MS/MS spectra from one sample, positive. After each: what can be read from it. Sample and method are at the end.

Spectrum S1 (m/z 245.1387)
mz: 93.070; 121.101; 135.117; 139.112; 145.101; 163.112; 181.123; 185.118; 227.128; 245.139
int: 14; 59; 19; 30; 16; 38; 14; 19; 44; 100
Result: Composition C12H21O5+; not identified further. Estimated probability 0.99. RT = 3.1 min.
Fragment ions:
  245.139 precursor
  227.128 C12H19O4+
  185.118 C10H17O3+
  181.123 C11H17O2+
  163.112 C11H15O+
  145.101 C11H13+
  139.112 C9H15O+
  135.117 C10H15+
  121.101 C9H13+
  93.070 C7H9+

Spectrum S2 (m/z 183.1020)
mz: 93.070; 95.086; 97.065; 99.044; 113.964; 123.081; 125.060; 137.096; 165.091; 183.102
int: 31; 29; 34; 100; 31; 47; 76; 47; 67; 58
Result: Composition C10H15O3+; not identified further. Estimated probability 1.00. RT = 1.9 min.
Fragment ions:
  183.102 precursor
  165.091 C10H13O2+
  137.096 C9H13O+
  125.060 C7H9O2+
  123.081 C8H11O+
  99.044 C5H7O2+
  97.065 C6H9O+
  95.086 C7H11+
  93.070 C7H9+

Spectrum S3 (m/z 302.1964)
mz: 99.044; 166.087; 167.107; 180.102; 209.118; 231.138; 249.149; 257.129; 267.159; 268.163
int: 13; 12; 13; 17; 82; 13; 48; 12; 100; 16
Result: Likely formula C15H24O5 ([M+NH4]+, ion C15H28NO5+). Estimated probability 0.96. RT = 3.0 min.
Fragment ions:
  267.159 C15H23O4+
  249.149 C15H21O3+
  231.138 C15H19O2+
  209.118 C12H17O3+
  167.107 C10H15O2+
  166.087 C9H12NO2+
  99.044 C5H7O2+

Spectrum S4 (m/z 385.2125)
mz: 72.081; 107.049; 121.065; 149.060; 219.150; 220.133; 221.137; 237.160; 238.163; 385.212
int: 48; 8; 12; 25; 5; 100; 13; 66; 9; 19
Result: Composition C22H29N2O4+; not identified further. Estimated probability 0.98. RT = 3.2 min.
Fragment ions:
  385.212 precursor
  237.160 C13H21N2O2+
  220.133 C13H18NO2+
  219.150 C13H19N2O+
  149.060 C9H9O2+
  121.065 C8H9O+
  107.049 C7H7O+
  72.081 C4H10N+

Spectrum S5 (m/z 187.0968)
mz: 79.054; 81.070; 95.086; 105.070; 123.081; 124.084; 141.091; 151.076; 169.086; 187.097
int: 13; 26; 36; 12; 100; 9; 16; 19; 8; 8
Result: Composition C9H15O4+; not identified further. Estimated probability 1.00. RT = 2.5 min.
Fragment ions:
  187.097 precursor
  169.086 C9H13O3+
  151.076 C9H11O2+
  141.091 C8H13O2+
  123.081 C8H11O+
  105.070 C8H9+
  95.086 C7H11+
  81.070 C6H9+
  79.054 C6H7+

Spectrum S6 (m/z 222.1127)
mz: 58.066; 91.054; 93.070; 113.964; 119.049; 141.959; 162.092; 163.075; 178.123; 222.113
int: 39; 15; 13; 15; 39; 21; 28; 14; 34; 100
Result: Composition C12H16NO3+; not identified further. Estimated probability 1.00. RT = 3.3 min.
Fragment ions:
  222.113 precursor
  178.123 C11H16NO+
  163.075 C10H11O2+
  162.092 C10H12NO+
  119.049 C8H7O+
  93.070 C7H9+
  91.054 C7H7+
  58.066 C3H8N+

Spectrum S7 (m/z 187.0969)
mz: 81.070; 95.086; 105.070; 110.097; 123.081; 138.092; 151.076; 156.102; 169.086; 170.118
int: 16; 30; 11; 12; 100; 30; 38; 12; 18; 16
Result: Likely formula C9H14O4 ([M+H]+, ion C9H15O4+). Estimated probability 0.93. RT = 2.3 min.
Fragment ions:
  169.086 C9H13O3+
  151.076 C9H11O2+
  123.081 C8H11O+
  105.070 C8H9+
  95.086 C7H11+
  81.070 C6H9+

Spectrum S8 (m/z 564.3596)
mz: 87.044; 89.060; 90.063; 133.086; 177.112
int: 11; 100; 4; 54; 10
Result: Tentative: dodecaethylene glycol (C24H50O13, [M+NH4]+), OCCOCCOCCOCCOCCOCCOCCOCCOCCOCCOCCOCCO, or a close isomer. RT = 2.9 min.
Fragment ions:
  177.112 C8H17O4+
  133.086 C6H13O3+
  89.060 C4H9O2+
  87.044 C4H7O2+

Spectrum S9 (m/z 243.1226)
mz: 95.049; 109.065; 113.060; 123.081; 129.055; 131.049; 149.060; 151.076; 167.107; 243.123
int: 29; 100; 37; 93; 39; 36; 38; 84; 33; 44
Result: C12H19O5+ fits the precursor and fragments; [M+H]+ of C12H18O5. Structure not assigned. RT = 2.0 min.
Fragment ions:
  243.123 precursor
  167.107 C10H15O2+
  151.076 C9H11O2+
  149.060 C9H9O2+
  131.049 C9H7O+
  129.055 C6H9O3+
  123.081 C8H11O+
  113.060 C6H9O2+
  109.065 C7H9O+
  95.049 C6H7O+

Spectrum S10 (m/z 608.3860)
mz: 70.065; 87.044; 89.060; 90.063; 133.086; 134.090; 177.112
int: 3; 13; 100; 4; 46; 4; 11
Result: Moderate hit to HO-PEG13-OH, OCCOCCOCCOCCOCCOCCOCCOCCOCCOCCOCCOCCOCCO; C26H54O14 as [M+NH4]+. The formula is firmer than the structure. RT = 3.0 min.
Fragment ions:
  177.112 C8H17O4+
  133.086 C6H13O3+
  89.060 C4H9O2+
  87.044 C4H7O2+

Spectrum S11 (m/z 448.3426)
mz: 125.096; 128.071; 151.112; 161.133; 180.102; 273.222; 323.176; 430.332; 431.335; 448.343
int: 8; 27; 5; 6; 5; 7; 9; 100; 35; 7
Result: Composition C27H46NO4+; not identified further. Class: Steroids and steroid derivatives. Estimated probability 1.00. RT = 3.5 min.
Fragment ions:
  448.343 precursor
  430.332 C27H44NO3+
  273.222 C19H29O+
  180.102 C10H14NO2+
  161.133 C12H17+
  151.112 C10H15O+
  128.071 C6H10NO2+
  125.096 C8H13O+

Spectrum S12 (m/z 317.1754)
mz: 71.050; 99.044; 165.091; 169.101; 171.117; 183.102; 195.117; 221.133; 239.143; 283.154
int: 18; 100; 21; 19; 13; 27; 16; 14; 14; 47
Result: Composition C19H25O4+; not identified further. Estimated probability 0.98. RT = 3.1 min.
Fragment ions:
  239.143 C17H19O+
  221.133 C17H17+
  195.117 C15H15+
  183.102 C10H15O3+
  171.117 C13H15+
  169.101 C13H13+
  165.091 C10H13O2+
  99.044 C5H7O2+
  71.050 C4H7O+

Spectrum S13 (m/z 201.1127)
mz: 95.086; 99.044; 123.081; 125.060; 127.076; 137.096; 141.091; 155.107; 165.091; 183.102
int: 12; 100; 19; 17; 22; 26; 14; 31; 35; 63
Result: Composition C10H17O4+; not identified further. Estimated probability 1.00. RT = 1.9 min.
Fragment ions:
  183.102 C10H15O3+
  165.091 C10H13O2+
  155.107 C9H15O2+
  141.091 C8H13O2+
  137.096 C9H13O+
  127.076 C7H11O2+
  125.060 C7H9O2+
  123.081 C8H11O+
  99.044 C5H7O2+
  95.086 C7H11+

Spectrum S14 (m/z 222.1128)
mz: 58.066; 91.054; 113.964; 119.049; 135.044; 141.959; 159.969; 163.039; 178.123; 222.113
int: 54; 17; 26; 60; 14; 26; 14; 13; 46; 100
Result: Composition C12H16NO3+; not identified further. Estimated probability 1.00. RT = 3.5 min.
Fragment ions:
  222.113 precursor
  178.123 C11H16NO+
  163.039 C9H7O3+
  135.044 C8H7O2+
  119.049 C8H7O+
  91.054 C7H7+
  58.066 C3H8N+

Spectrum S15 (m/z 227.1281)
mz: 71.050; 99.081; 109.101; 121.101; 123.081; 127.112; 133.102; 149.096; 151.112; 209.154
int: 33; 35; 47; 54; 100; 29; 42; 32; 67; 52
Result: Composition C12H19O4+; not identified further. Estimated probability 0.99. RT = 2.7 min.
Fragment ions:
  151.112 C10H15O+
  149.096 C10H13O+
  133.102 C10H13+
  127.112 C8H15O+
  123.081 C8H11O+
  121.101 C9H13+
  109.101 C8H13+
  99.081 C6H11O+
  71.050 C4H7O+

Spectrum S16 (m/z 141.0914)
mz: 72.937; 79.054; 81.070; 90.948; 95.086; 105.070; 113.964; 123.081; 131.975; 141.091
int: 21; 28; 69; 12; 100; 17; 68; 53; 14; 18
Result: Composition C8H13O2+; not identified further. Estimated probability 1.00. RT = 2.5 min.
Fragment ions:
  141.091 precursor
  123.081 C8H11O+
  105.070 C8H9+
  95.086 C7H11+
  81.070 C6H9+
  79.054 C6H7+

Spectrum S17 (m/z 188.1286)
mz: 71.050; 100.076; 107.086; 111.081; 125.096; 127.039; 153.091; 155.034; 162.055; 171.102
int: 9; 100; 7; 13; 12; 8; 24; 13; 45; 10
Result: Composition C9H18NO3+; not identified further. Estimated probability 1.00. RT = 2.1 min.
Fragment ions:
  171.102 C9H15O3+
  153.091 C9H13O2+
  125.096 C8H13O+
  111.081 C7H11O+
  107.086 C8H11+
  100.076 C5H10NO+
  71.050 C4H7O+

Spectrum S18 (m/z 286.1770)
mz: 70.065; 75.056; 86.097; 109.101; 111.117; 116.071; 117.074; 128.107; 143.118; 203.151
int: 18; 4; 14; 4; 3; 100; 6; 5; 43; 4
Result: Likely formula C13H23N3O4 ([M+H]+, ion C13H24N3O4+). Estimated probability 0.94. RT = 1.8 min.
Possible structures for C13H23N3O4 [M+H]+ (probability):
  Ala-Val-Pro, CC(N)C(=O)NC(C(=O)N1CCCC1C(=O)O)C(C)C: 51%
  Val-Ala-Pro, CC(NC(=O)C(N)C(C)C)C(=O)N1CCCC1C(=O)O: 4%
  CC(C)CC(N)C(=O)NCC(=O)N1CCCC1C(=O)O: 4%
  something else: 41%
Fragment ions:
  143.118 C7H15N2O+
  128.107 C7H14NO+
  116.071 C5H10NO2+
  86.097 C5H12N+
  75.056 C2H7N2O+
  70.065 C4H8N+

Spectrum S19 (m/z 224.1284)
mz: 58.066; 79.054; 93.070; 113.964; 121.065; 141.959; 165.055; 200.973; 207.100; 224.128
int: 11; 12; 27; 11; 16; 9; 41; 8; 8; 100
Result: Composition C12H18NO3+; not identified further. Estimated probability 1.00. RT = 1.8 min.
Fragment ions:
  224.128 precursor
  165.055 C9H9O3+
  121.065 C8H9O+
  93.070 C7H9+
  79.054 C6H7+
  58.066 C3H8N+

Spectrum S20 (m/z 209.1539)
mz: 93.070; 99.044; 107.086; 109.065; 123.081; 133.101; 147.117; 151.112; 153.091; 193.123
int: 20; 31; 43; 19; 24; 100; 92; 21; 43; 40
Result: Composition C13H21O2+; not identified further. Estimated probability 1.00. RT = 2.6 min.
Fragment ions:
  193.123 C12H17O2+
  153.091 C9H13O2+
  151.112 C10H15O+
  147.117 C11H15+
  133.101 C10H13+
  123.081 C8H11O+
  109.065 C7H9O+
  107.086 C8H11+
  99.044 C5H7O2+
  93.070 C7H9+

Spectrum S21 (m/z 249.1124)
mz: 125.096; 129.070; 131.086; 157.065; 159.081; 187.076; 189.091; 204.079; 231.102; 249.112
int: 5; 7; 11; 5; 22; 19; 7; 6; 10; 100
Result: Composition C14H17O4+; not identified further. Estimated probability 1.00. RT = 3.2 min.
Fragment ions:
  249.112 precursor
  231.102 C14H15O3+
  204.079 C12H12O3+•
  189.091 C12H13O2+
  187.076 C12H11O2+
  159.081 C11H11O+
  157.065 C11H9O+
  131.086 C10H11+
  129.070 C10H9+
  125.096 C8H13O+

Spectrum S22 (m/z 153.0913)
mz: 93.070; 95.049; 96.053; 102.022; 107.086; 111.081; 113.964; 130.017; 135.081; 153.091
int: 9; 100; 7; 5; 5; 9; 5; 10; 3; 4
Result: Likely formula C9H12O2 ([M+H]+, ion C9H13O2+). Estimated probability 0.91. RT = 2.3 min.
Fragment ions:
  153.091 precursor
  111.081 C7H11O+
  107.086 C8H11+
  95.049 C6H7O+
  93.070 C7H9+

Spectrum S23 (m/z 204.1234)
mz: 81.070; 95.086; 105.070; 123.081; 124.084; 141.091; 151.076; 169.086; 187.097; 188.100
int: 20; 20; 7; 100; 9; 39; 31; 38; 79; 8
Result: Composition C9H18NO4+; not identified further. Estimated probability 1.00. RT = 2.5 min.
Fragment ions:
  187.097 C9H15O4+
  169.086 C9H13O3+
  151.076 C9H11O2+
  141.091 C8H13O2+
  123.081 C8H11O+
  105.070 C8H9+
  95.086 C7H11+
  81.070 C6H9+

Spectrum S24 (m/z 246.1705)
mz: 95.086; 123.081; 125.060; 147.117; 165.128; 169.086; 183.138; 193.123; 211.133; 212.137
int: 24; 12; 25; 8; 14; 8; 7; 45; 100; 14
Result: Composition C12H24NO4+; not identified further. Estimated probability 1.00. RT = 2.8 min.
Fragment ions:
  211.133 C12H19O3+
  193.123 C12H17O2+
  183.138 C11H19O2+
  169.086 C9H13O3+
  165.128 C11H17O+
  147.117 C11H15+
  125.060 C7H9O2+
  123.081 C8H11O+
  95.086 C7H11+

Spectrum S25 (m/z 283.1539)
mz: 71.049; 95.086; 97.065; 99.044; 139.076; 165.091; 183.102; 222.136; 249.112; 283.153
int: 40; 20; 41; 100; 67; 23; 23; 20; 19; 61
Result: Tentative composition C15H23O5+. May be an in-source fragment. Estimated probability 0.77. RT = 3.0 min.
Fragment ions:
  283.153 precursor
  249.112 C14H17O4+
  183.102 C10H15O3+
  165.091 C10H13O2+
  139.076 C8H11O2+
  99.044 C5H7O2+
  97.065 C6H9O+
  95.086 C7H11+
  71.049 C4H7O+

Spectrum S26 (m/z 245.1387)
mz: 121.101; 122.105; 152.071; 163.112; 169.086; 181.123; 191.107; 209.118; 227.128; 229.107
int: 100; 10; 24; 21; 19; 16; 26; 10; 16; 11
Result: Likely formula C12H20O5 ([M+H]+, ion C12H21O5+). Estimated probability 0.95. RT = 2.6 min.
Fragment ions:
  229.107 C11H17O5+
  227.128 C12H19O4+
  209.118 C12H17O3+
  191.107 C12H15O2+
  181.123 C11H17O2+
  169.086 C9H13O3+
  163.112 C11H15O+
  121.101 C9H13+

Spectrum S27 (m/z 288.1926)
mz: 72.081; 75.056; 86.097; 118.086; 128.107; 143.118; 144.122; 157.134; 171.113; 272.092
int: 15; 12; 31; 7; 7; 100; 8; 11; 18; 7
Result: Likely formula C13H25N3O4 ([M+H]+, ion C13H26N3O4+). Estimated probability 0.94. RT = 2.0 min.
Possible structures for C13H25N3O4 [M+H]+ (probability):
  Gly-Ile-Val, CCC(C)C(NC(=O)CN)C(=O)NC(C(=O)O)C(C)C: 23%
  Gly-Leu-Val, CC(C)CC(NC(=O)CN)C(=O)NC(C(=O)O)C(C)C: 7%
  something else: 70%
Fragment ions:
  171.113 C8H15N2O2+
  157.134 C8H17N2O+
  143.118 C7H15N2O+
  128.107 C7H14NO+
  118.086 C5H12NO2+
  86.097 C5H12N+
  75.056 C2H7N2O+
  72.081 C4H10N+

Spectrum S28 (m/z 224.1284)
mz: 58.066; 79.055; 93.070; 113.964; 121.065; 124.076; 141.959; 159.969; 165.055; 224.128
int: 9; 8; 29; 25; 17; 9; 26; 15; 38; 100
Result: Composition C12H18NO3+; not identified further. Estimated probability 0.98. RT = 3.5 min.
Fragment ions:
  224.128 precursor
  165.055 C9H9O3+
  124.076 C7H10NO+
  121.065 C8H9O+
  93.070 C7H9+
  79.055 C6H7+
  58.066 C3H8N+

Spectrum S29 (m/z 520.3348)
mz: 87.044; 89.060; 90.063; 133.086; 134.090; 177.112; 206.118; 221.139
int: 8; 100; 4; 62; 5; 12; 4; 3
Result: undecaethylene glycol, C22H46O12, [M+NH4]+, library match (level 2). SMILES OCCOCCOCCOCCOCCOCCOCCOCCOCCOCCOCCO. RT = 2.9 min.
Fragment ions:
  221.139 C10H21O5+ from *CCOCCOCCOCCOCCO
  177.112 C8H17O4+ from *CCOCCOCCOCCO
  133.086 C6H13O3+ from *CCOCCOCCO
  89.060 C4H9O2+ from *CCOCCO
  87.044 C4H7O2+

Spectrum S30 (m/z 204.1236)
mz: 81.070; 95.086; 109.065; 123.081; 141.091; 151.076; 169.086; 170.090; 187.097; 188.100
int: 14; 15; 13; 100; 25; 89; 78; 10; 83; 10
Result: Composition C9H18NO4+; not identified further. Estimated probability 1.00. RT = 2.3 min.
Fragment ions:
  187.097 C9H15O4+
  169.086 C9H13O3+
  151.076 C9H11O2+
  141.091 C8H13O2+
  123.081 C8H11O+
  109.065 C7H9O+
  95.086 C7H11+
  81.070 C6H9+

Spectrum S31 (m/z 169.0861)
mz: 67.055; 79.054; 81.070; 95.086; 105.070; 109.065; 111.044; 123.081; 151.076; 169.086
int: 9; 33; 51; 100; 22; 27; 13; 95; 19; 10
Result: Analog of Terrein (CCCC1CC(=O)C(=O)C1=O); mass difference +14.0157, +CH2. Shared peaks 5, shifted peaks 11. Ion C9H13O3+, neutral C9H12O3. Reads as one more CH2 (methylated form or homolog). The formula is firmer than the structure. RT = 2.5 min.
Fragment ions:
  169.086 precursor
  151.076 C9H11O2+
  123.081 C8H11O+
  111.044 C6H7O2+
  109.065 C7H9O+
  105.070 C8H9+
  95.086 C7H11+
  81.070 C6H9+
  79.054 C6H7+
  67.055 C5H7+

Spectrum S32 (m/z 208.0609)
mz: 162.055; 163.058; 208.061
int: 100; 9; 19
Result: Composition C10H10NO4+; not identified further. Estimated probability 0.99. RT = 2.0 min.
Fragment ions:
  208.061 precursor
  162.055 C9H8NO2+

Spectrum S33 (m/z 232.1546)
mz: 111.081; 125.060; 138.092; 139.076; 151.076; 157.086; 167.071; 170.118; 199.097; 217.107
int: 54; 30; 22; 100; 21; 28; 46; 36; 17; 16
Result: Composition C11H22NO4+; not identified further. Estimated probability 1.00. RT = 2.3 min.
Fragment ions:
  170.118 C9H16NO2+
  157.086 C8H13O3+
  151.076 C9H11O2+
  139.076 C8H11O2+
  125.060 C7H9O2+
  111.081 C7H11O+

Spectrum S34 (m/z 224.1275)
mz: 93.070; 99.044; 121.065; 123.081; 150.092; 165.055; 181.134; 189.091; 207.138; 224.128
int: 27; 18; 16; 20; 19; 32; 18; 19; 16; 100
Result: Composition C12H18NO3+; not identified further. Estimated probability 0.98. RT = 2.9 min.
Fragment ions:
  224.128 precursor
  189.091 C12H13O2+
  165.055 C9H9O3+
  150.092 C9H12NO+
  123.081 C8H11O+
  121.065 C8H9O+
  99.044 C5H7O2+
  93.070 C7H9+

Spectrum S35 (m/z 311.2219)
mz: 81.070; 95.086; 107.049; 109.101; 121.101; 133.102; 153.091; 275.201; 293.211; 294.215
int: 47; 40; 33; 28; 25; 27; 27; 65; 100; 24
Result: Composition C18H31O4+; not identified further. Estimated probability 1.00. RT = 3.8 min.
Fragment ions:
  293.211 C18H29O3+
  275.201 C18H27O2+
  153.091 C9H13O2+
  133.102 C10H13+
  121.101 C9H13+
  109.101 C8H13+
  107.049 C7H7O+
  95.086 C7H11+
  81.070 C6H9+

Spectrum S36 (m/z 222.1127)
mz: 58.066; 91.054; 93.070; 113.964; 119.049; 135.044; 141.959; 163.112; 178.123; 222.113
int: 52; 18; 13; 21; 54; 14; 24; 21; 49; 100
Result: Composition C12H16NO3+; not identified further. Estimated probability 1.00. RT = 3.7 min.
Fragment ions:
  222.113 precursor
  178.123 C11H16NO+
  163.112 C11H15O+
  135.044 C8H7O2+
  119.049 C8H7O+
  93.070 C7H9+
  91.054 C7H7+
  58.066 C3H8N+

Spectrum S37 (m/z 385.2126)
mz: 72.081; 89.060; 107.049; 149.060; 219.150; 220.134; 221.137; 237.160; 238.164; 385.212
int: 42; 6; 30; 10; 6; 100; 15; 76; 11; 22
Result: Composition C22H29N2O4+; not identified further. Estimated probability 0.98. RT = 3.0 min.
Fragment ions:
  385.212 precursor
  237.160 C13H21N2O2+
  220.134 C13H18NO2+
  219.150 C13H19N2O+
  149.060 C9H9O2+
  107.049 C7H7O+
  72.081 C4H10N+

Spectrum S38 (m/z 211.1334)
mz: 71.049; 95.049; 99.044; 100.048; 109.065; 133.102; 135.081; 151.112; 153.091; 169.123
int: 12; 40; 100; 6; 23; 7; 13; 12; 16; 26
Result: Composition C12H19O3+; not identified further. Estimated probability 1.00. RT = 2.3 min.
Fragment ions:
  169.123 C10H17O2+
  153.091 C9H13O2+
  151.112 C10H15O+
  135.081 C9H11O+
  133.102 C10H13+
  109.065 C7H9O+
  99.044 C5H7O2+
  95.049 C6H7O+
  71.049 C4H7O+

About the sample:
Sample origin: Homo sapiens
MS platform: Q Exactive
Study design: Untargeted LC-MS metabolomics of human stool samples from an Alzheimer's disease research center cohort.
Material: stool
Title: U19 Stanford ADRC Samples
Tags: metabolomics, stool samples
MassIVE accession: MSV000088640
